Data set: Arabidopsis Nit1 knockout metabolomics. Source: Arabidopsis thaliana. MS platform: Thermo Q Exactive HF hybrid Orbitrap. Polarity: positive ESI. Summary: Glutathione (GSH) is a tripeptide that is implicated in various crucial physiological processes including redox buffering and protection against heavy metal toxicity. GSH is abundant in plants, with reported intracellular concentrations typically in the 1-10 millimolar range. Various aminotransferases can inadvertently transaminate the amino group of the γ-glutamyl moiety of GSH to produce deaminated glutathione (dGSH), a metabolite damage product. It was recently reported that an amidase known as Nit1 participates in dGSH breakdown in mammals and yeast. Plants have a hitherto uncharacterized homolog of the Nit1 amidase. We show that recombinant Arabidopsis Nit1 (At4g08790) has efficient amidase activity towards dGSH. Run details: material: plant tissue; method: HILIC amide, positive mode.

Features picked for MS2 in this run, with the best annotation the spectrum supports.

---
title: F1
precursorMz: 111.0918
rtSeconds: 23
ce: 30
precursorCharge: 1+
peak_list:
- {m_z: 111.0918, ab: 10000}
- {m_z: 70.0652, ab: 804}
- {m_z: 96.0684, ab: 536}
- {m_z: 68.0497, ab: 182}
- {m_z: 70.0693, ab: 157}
Composition C6H11N2+; not identified further. (p = 0.99).
Peak assignments: 111.0918 C6H11N2+ (precursor) | 70.0652 C4H8N+ (C2H3N lost) | 68.0497 C4H6N+ (C2H5N lost)

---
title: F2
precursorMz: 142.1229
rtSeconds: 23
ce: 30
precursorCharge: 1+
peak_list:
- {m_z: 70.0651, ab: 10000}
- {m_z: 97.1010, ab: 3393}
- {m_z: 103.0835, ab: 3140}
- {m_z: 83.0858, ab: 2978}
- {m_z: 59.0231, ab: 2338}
Composition C8H16NO+; not identified further. (p = 0.98).
Peak assignments: 97.1010 C7H13+ (CH3NO lost) | 83.0858 C6H11+ (C2H5NO lost) | 70.0651 C4H8N+ (C4H8O lost)

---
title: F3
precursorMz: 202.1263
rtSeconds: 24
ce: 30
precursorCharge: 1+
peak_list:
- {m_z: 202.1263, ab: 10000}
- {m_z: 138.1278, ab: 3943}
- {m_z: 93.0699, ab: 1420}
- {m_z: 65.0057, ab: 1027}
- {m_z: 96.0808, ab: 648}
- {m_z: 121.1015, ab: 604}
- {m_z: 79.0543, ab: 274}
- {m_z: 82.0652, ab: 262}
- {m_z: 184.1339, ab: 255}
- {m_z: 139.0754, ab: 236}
9-methanesulfinylnonanenitrile, C[S+]([O-])CCCCCCCCC#N or a close isomer (C10H19NOS, [M+H]+). Class: Sulfoxides. (p = 0.92).
Peak assignments: 202.1263 C10H20NOS+ (precursor) | 138.1278 C9H16N+ (CH4OS lost) | 121.1015 C9H13+ (CH7NOS lost) | 96.0808 C6H10N+ | 93.0699 C7H9+ | 82.0652 C5H8N+ | 79.0543 C6H7+ | 65.0057 CH5OS+
Ranked candidates for C10H19NOS [M+H]+: 9-methanesulfinylnonanenitrile, C[S+]([O-])CCCCCCCCC#N: 47% | none of these: 53%
